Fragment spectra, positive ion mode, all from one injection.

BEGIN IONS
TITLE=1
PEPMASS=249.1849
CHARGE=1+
137.0595 4 C8H9O2+ (loss of C8H16)
193.1223 53 C12H17O2+ (loss of C4H8)
249.1848 100 precursor
END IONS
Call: The ion is C16H25O2+. It comes off at 18.6 min.

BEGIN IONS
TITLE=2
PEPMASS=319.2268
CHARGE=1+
95.0854 2 C7H11+
109.1012 7 C8H13+
123.1169 3 C9H15+ (loss of C11H16O3)
133.1013 3 C10H13+ (loss of C10H18O3)
137.1328 2 C10H17+ (loss of C10H14O3)
139.0755 5 C8H11O2+ (loss of C12H20O)
147.1170 8 C11H15+ (loss of C9H16O3)
149.0963 10 C10H13O+ (loss of C10H18O2)
151.1120 3 C10H15O+ (loss of C10H16O2)
163.1121 3 C11H15O+ (loss of C9H16O2)
163.1483 3 C12H19+ (loss of C8H12O3)
165.1277 17 C11H17O+ (loss of C9H14O2)
173.1329 2 C13H17+ (loss of C7H14O3)
191.1434 18 C13H19O+ (loss of C7H12O2)
193.1226 3 C12H17O2+ (loss of C8H14O)
195.1017 4 C11H15O3+ (loss of C9H16)
199.1485 4 C15H19+ (loss of C5H12O3)
203.1435 4 C14H19O+ (loss of C6H12O2)
217.1229 2 C14H17O2+ (loss of C6H14O)
217.1591 9 C15H21O+ (loss of C5H10O2)
229.1954 2 C17H25+ (loss of C3H6O3)
231.2110 4 C17H27+ (loss of C3H4O3)
245.2266 5 C18H29+ (loss of C2H2O3)
255.2111 35 C19H27+ (loss of CH2O2 + H2O)
256.2141 2
273.2217 32 C19H29O+ (loss of CH2O2)
301.2167 10 C20H29O2+ (loss of H2O)
319.2276 100 precursor
END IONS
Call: Ion C20H31O3+, likely [M+H]+ of C20H30O3; structure open. Class: Prenol lipids. It comes off at 18.6 min.

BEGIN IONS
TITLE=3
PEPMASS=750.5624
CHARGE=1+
81.0696 7 C6H9+
95.0852 14 C7H11+
107.0854 6 C8H11+
109.1008 12 C8H13+
123.1166 8 C9H15+
126.0548 18 C6H8NO2+
135.1159 8 C10H15+
137.1322 8 C10H17+
144.0646 9 C6H10NO3+
149.1319 10 C11H17+
160.1694 5 C9H22NO+
162.0761 6 C6H12NO4+
163.1475 11 C12H19+
169.0603 15 C7H9N2O3+
180.0859 10 C6H14NO5+
187.0715 100 C7H11N2O4+
188.0746 11
191.1786 10 C14H23+
201.1633 8 C15H21+
203.1784 5 C15H23+
204.0976 10 C7H14N3O4+
205.0819 8 C7H13N2O5+
222.1095 23
229.0818 7 C9H13N2O5+
264.1193 10 C9H18N3O6+
274.2822 6
479.1161 5
734.6905 6
END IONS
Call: Ion C42H76N3O8+, likely [M+H]+ of C42H75N3O8; structure open. It comes off at 18.6 min.
Chance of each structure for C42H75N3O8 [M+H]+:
bacteriohopane-,32,33,34-triol-35-cyclitolguanine, CC(CCC(O)C(O)C(O)COC1C(N=C(N)N)C(O)C(O)C1(O)CO)C1CCC2(C)C1CCC1(C)C2CCC2C3(C)CCCC(C)(C)C3CCC21C, p=43%
other, p=57%

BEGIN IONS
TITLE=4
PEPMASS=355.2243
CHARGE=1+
55.0541 19 C4H7+
57.0697 46 C4H9+
59.0489 5 C3H7O+
83.0854 41 C6H11+
98.9840 76 H4O4P+
101.0959 62 C6H13O+
102.0991 4
116.9946 7
124.9998 23 C2H6O4P+
142.1228 3
143.0105 58 C2H8O5P+
199.0731 100 C6H16O5P+ (loss of C10H20O)
200.0766 5
255.1364 4 C10H24O5P+ (loss of C6H12O)
324.3259 4
END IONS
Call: Ion C16H36O6P+, likely [M+H]+ of C16H35O6P; structure open. Class: Organic phosphoric acids and derivatives. It comes off at 18.7 min.
Chance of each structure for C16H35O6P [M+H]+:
CCCCOCCOP(=O)(OCCCC)OCCOCCCC (in silico), p=22%
other, p=78%

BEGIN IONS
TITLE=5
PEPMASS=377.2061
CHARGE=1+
141.0887 17 C6H14NaO2+
146.9818 60 C2H5NaO4P+
177.0292 4 C4H11NaO4P+
203.0444 12 C6H13NaO4P+ (loss of C10H22O2)
221.0550 45 C6H15NaO5P+ (loss of C10H20O)
277.1176 85 C10H23NaO5P+ (loss of C6H12O)
278.1215 5
321.1438 47 C12H27NaO6P+ (loss of C4H8)
377.2064 100 precursor
END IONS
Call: Ion C16H35NaO6P+, likely [M+Na]+ of C16H35O6P; structure open. Class: Organic phosphoric acids and derivatives. It comes off at 18.7 min.
Chance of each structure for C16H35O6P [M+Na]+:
CCCCOCCOP(=O)(OCCCC)OCCOCCCC (in silico), p=22%
other, p=78%

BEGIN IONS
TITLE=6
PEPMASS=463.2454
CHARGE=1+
57.0697 6 C4H9+
73.0647 3
89.0595 100 C4H9O2+
90.0628 4
101.0959 6 C6H13O+
107.0701 10 C4H11O3+
145.1223 10 C8H17O2+
175.0155 11 C6H8O4P+
201.0315 4
END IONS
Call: The ion is C22H40O8P+. It comes off at 18.7 min.

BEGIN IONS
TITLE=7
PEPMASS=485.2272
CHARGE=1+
89.0596 5 C4H9O2+
185.1149 24 C8H18NaO3+
196.9975 4 C6H7NaO4P+
341.1126 100 C14H23NaO6P+ (loss of C8H16O2)
397.1750 8 C18H31NaO6P+ (loss of C4H8O2)
485.2267 11 precursor
END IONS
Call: Ion C22H39NaO8P+, likely [M+Na]+ of C22H39O8P; structure open. Class: Organic phosphoric acids and derivatives. It comes off at 18.7 min.
Chance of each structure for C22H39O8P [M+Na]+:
CCCCOCCOCCOP(=O)(OCCOCCOCCCC)Oc1ccccc1 (in silico), p=21%
other, p=79%

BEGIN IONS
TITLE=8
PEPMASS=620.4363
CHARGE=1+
57.0697 14 C4H9+
87.0438 14 C4H7O2+
89.0595 100 C4H9O2+
107.0701 10 C4H11O3+
119.0493 3 C8H7O+
121.0646 42 C8H9O+
131.0705 4 C6H11O3+
133.0859 66 C6H13O3+
135.0806 5 C9H11O+
147.0804 30 C10H11O+
149.0966 9 C10H13O+
163.1122 5 C11H15O+
165.0912 24 C10H13O2+
177.1126 8 C8H17O4+
191.1075 4 C12H15O2+
209.1183 5
233.1899 89 C16H25O+
277.2165 65 C18H29O2+
615.6046 3
END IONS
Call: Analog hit: Nonoxynol-9 | CCCCCCCCCc1ccc(OCCOCCOCCOCCOCCOCCOCCOCCOCCO)cc1 | [M+NH4]+ | delta -14.0157 | -CH2. Likely C32H58O10, observed as [M+NH4]+. Most simply one CH2 fewer (demethylated form or lower homolog), position undetermined. The formula is firmer than the structure. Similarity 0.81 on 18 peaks. It comes off at 18.7 min.

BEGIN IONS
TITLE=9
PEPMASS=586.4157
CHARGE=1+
57.0697 4
59.0489 10 C3H7O+
71.0853 13 C5H11+
73.0648 3
85.1010 12 C6H13+
87.0441 3
89.0594 27 C4H9O2+
117.0545 100 C5H9O3+
133.0859 13 C6H13O3+
161.0805 6 C7H13O4+
END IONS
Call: Ion C28H60NO11+, likely [M+NH4]+ of C28H56O11; structure open. It comes off at 18.8 min.
Chance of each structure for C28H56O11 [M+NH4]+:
CCCCCCCCCOCCOCCOCCOCCOCCOCCOCCOCCOCC(=O)OC (in silico), p=22%
other, p=78%

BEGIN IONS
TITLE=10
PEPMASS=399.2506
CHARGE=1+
55.0540 25 C4H7+
57.0697 76 C4H9+
58.0731 4
59.0489 6 C3H7O+
83.0854 54 C6H11+
84.0887 3
98.9840 62 H4O4P+
101.0959 75 C6H13O+
102.0993 6
116.9948 5
124.9999 23 C2H6O4P+
143.0104 63 C2H8O5P+
199.0731 100 C6H16O5P+
200.0764 8
299.1613 3 C12H28O6P+ (loss of C6H12O)
END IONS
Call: C18H39O7P, seen as [M+H]+. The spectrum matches Tri(butoxyethyl)phosphate, CCCCOCCOP(=O)(OCCOCCCC)OCCOCCCC (MSI level 2). Compound class: Organic acids and derivatives / Organic phosphoric acids and derivatives. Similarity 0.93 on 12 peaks. It comes off at 18.8 min.

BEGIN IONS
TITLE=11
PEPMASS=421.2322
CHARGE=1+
141.0887 6 C6H14NaO2+
146.9819 100 C2H5NaO4P+
203.0445 17 C6H13NaO4P+
221.0551 46 C6H15NaO5P+
222.0585 3
321.1439 80 C12H27NaO6P+ (loss of C6H12O)
322.1473 10
421.2328 37 precursor
END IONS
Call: Ion C18H39NaO7P+, likely [M+Na]+ of C18H39O7P; structure open. Class: Organic phosphoric acids and derivatives. It comes off at 18.9 min.
Chance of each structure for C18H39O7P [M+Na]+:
Tri(butoxyethyl)phosphate, CCCCOCCOP(=O)(OCCOCCCC)OCCOCCCC, p=17%
other, p=83%

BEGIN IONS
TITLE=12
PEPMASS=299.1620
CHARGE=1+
55.0540 37 C4H7+
57.0696 94 C4H9+ from *CCCC
58.0730 3
59.0489 8 C3H7O+
83.0853 79 C6H11+
84.0888 3
98.9839 73 H4O4P+
101.0958 100 C6H13O+ from *CCOCCCC
102.0996 3
116.9947 6
124.9996 26
143.0103 70 C2H8O5P+ (loss of C10H20O)
199.0729 86 C6H16O5P+ from *OP(=O)(O)OCCOCCCC
200.0761 4
253.1948 9
258.9501 3
299.1660 4
END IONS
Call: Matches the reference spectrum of Bis(2-butoxyethyl) hydrogen phosphate. Formula C12H27O6P, ion [M+H]+, structure CCCCOCCOP(=O)(O)OCCOCCCC. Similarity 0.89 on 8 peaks. It comes off at 18.9 min.

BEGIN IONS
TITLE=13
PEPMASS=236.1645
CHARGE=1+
83.0864 8 C6H11+ (loss of C8H11NO2)
93.0697 6 C7H9+ (loss of C7H13NO2)
109.0645 6 C7H9O+ (loss of C7H13NO)
120.0807 10 C8H10N+ (loss of C6H12O2)
122.0967 7 C8H12N+ (loss of C6H10O2)
134.0961 6 C9H12N+ (loss of C5H10O2)
136.0757 10 C8H10NO+ (loss of C6H12O)
138.0913 8 C8H12NO+ (loss of C6H10O)
147.0677 5
148.0758 7 C9H10NO+ (loss of C5H12O)
149.1203 7 C10H15N+•
150.0914 12 C9H12NO+ (loss of C5H10O)
152.1069 11 C9H14NO+ (loss of C5H8O)
161.1199 8 C11H15N+•
162.0914 30 C10H12NO+ (loss of C4H10O)
163.0992 64 C10H13NO+•
166.0862 50 C9H12NO2+ (loss of C5H10)
168.1017 6 C9H14NO2+ (loss of C5H8)
176.1434 67 C12H18N+ (loss of C2H4O2)
178.1226 16 C11H16NO+ (loss of C3H6O)
179.1066 5 C11H15O2+ (loss of C3H7N)
188.1066 6 C12H14NO+ (loss of C2H8O)
190.1591 11 C13H20N+ (loss of CH2O2)
191.1669 66 C13H21N+•
203.1297 8 C13H17NO+•
204.1378 11 C13H18NO+ (loss of CH4O)
219.1618 23 C14H21NO+•
236.1645 100 precursor
END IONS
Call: Ion C14H22NO2+, likely [M+H]+ of C14H21NO2; structure open. It comes off at 18.9 min.

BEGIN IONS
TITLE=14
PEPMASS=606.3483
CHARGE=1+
69.0697 6 C5H9+
83.0489 6 C5H7O+
97.0645 4 C6H9O+
111.0439 22 C6H7O2+
115.0753 23 C6H11O2+
129.0546 75 C6H9O3+
143.0703 39 C7H11O3+
147.0653 11 C6H11O4+
161.0809 67 C7H13O4+
179.1062 3
183.1017 14 C10H15O3+
197.1171 6 C11H17O3+
201.1121 6 C10H17O4+
215.1278 51 C11H19O4+
229.1435 100 C12H21O4+
429.2475 6 C22H37O8+ (loss of C7H15NO4)
END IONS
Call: Ion C29H52NO12+, likely [M+NH4]+ of C29H48O12; structure open. Class: Carboxylic acids and derivatives. It comes off at 19.0 min.

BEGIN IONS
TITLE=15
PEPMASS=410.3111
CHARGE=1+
59.0490 8 C3H7O+
71.0853 10 C5H11+
85.1010 9 C6H13+
89.0595 15 C4H9O2+
103.0752 5 C5H11O2+
117.0545 100 C5H9O3+
118.0578 4
133.0858 5 C6H13O3+
161.0809 3
END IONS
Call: Ion C20H44NO7+, likely [M+NH4]+ of C20H40O7; structure open. Class: Carboxylic acids and derivatives. It comes off at 19.0 min.
Chance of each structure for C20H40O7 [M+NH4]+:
CCCCCCCCCOCCOCCOCCOCCOCC(=O)OC (in silico), p=21%
other, p=79%

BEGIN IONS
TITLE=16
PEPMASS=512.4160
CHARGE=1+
87.0439 3
89.0595 100 C4H9O2+
90.0629 4
107.0701 9 C4H11O3+
133.0859 77 C6H13O3+
134.0893 5
177.1120 10 C8H17O4+
END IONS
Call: Ion C26H58NO8+, likely [M+NH4]+ of C26H54O8; structure open. Class: Organooxygen compounds. It comes off at 19.1 min.
Chance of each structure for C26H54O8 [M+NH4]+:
Dodecylheptaglycol, CCCCCCCCCCCCOCCOCCOCCOCCOCCOCCOCCO, p=32%
CCCCCCCCCCC(C)OCCOCCOCCOCCOCCOCCOCCO (in silico), p=4%
other, p=64%

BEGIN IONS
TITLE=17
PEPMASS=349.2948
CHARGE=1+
57.0697 13 C4H9+
71.0853 18 C5H11+
85.1010 20 C6H13+
89.0595 100
107.0701 12 C4H11O3+
133.0859 36
151.0965 7 C6H15O4+ (loss of C13H26O)
177.1120 3
195.1227 6 C8H19O5+ (loss of C11H22)
END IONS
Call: Ion C19H41O5+, likely [M+H]+ of C19H40O5; structure open. Class: Organooxygen compounds. It comes off at 19.2 min.
Chance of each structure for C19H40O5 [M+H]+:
2-[2-[2-(2-undecoxyethoxy)ethoxy]ethoxy]ethanol, CCCCCCCCCCCOCCOCCOCCOCCO, p=30%
2-[2-[2-[2-(3-methyldecoxy)ethoxy]ethoxy]ethoxy]ethanol, CCCCCCCC(C)CCOCCOCCOCCOCCO, p=6%
2-[2-[2-[2-(2-methyldecoxy)ethoxy]ethoxy]ethoxy]ethanol, CCCCCCCCC(C)COCCOCCOCCOCCO, p=5%
2-[2-[2-[2-(9-methyldecoxy)ethoxy]ethoxy]ethoxy]ethanol, CC(C)CCCCCCCCOCCOCCOCCOCCO, p=4%
2-[2-[2-[2-(4-methyldecoxy)ethoxy]ethoxy]ethoxy]ethanol, CCCCCCC(C)CCCOCCOCCOCCOCCO, p=3%
other, p=52%

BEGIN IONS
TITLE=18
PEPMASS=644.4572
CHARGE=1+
57.0698 4 C4H9+
59.0489 12 C3H7O+
71.0854 7 C5H11+
85.1011 10 C6H13+
89.0595 19 C4H9O2+
117.0545 100 C5H9O3+
133.0858 5 C6H13O3+
161.0811 5 C7H13O4+
END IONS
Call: Ion C31H66NO12+, likely [M+NH4]+ of C31H62O12; structure open. Class: Carboxylic acids and derivatives. It comes off at 19.4 min.
Chance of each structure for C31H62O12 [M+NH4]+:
CCCCCCCCCCOCCOCCOCCOCCOCCOCCOCCOCCOCCOCC(=O)OC, p=50%
other, p=50%

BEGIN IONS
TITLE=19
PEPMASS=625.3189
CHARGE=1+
111.0440 2 C6H7O2+
115.0754 1
129.0546 8 C6H9O3+
143.0703 4 C7H11O3+
161.0810 6 C7H13O4+
229.1437 16 C12H21O4+
230.1469 3
251.1257 2
397.1836 45 C18H30NaO8+
398.1868 10
399.1881 2
465.2460 17 C23H38NaO8+ (loss of C7H12O4)
466.2499 5
625.3198 100 precursor
END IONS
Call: Ion C30H50NaO12+, likely [M+Na]+ of C30H50O12; structure open. It comes off at 19.4 min.

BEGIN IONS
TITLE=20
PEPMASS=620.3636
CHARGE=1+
69.0697 5 C5H9+
111.0440 9 C6H7O2+
115.0753 8 C6H11O2+
129.0546 27 C6H9O3+
143.0703 15 C7H11O3+
147.0653 4 C6H11O4+
161.0808 24 C7H13O4+
197.1171 5 C11H17O3+
215.1278 6 C11H19O4+
229.1434 100 C12H21O4+
443.2640 5 C23H39O8+ (loss of C7H15NO4)
END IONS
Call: Ion C30H54NO12+, likely [M+NH4]+ of C30H50O12; structure open. It comes off at 19.4 min.

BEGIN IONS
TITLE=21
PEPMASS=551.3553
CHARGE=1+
127.0366 34 C4H8NaO3+
155.0681 29 C6H12NaO3+
171.0631 42 C6H12NaO4+
184.0733 21 C9H12O4+•
199.0943 55 C8H16NaO4+
215.0893 23 C8H16NaO5+
271.1525 19 C12H24NaO5+
287.1465 38 C12H24NaO6+
425.2134 39 C20H34NaO8+ (loss of C9H18)
465.2461 100 C23H38NaO8+ (loss of C6H14)
466.2493 26
END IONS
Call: Ion C29H52NaO8+, likely [M+Na]+ of C29H52O8; structure open. Class: Benzene and substituted derivatives. It comes off at 19.4 min.
Chance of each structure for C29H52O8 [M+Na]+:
CCCCCCC(C)(C)c1ccc(OCCOCCOCCOCCOCCOCCOCCO)cc1, p=30%
CCC(C)(C)CC(C)(C)c1ccc(OCCOCCOCCOCCOCCOCCOCCO)cc1 (in silico), p=6%
other, p=64%

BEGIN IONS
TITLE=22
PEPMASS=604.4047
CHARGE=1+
57.0697 6 C4H9+
59.0490 10 C3H7O+
87.0439 6 C4H7O2+
89.0596 4 C4H9O2+
117.0546 100 C5H9O3+
118.0580 3
121.0648 11 C8H9O+
147.0806 9 C10H11O+
161.0810 6 C7H13O4+
165.0913 7 C10H13O2+
233.1903 26 C16H25O+
277.2166 17 C18H29O2+
END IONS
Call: Ion C31H58NO10+, likely [M+NH4]+ of C31H54O10; structure open. It comes off at 19.6 min.
Chance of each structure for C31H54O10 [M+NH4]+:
COC(=O)COCCOCCOCCOCCOCCOCCOCCOc1ccc(C(C)(C)CC(C)(C)C)cc1 (in silico), p=17%
CCCCCCCCc1ccc(OCCOCCOCCOCCOCCOCCOCCOCC(=O)OC)cc1, p=10%
other, p=73%

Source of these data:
Source given for the study: environmental samples
Acquired on: Q Exactive
Preparation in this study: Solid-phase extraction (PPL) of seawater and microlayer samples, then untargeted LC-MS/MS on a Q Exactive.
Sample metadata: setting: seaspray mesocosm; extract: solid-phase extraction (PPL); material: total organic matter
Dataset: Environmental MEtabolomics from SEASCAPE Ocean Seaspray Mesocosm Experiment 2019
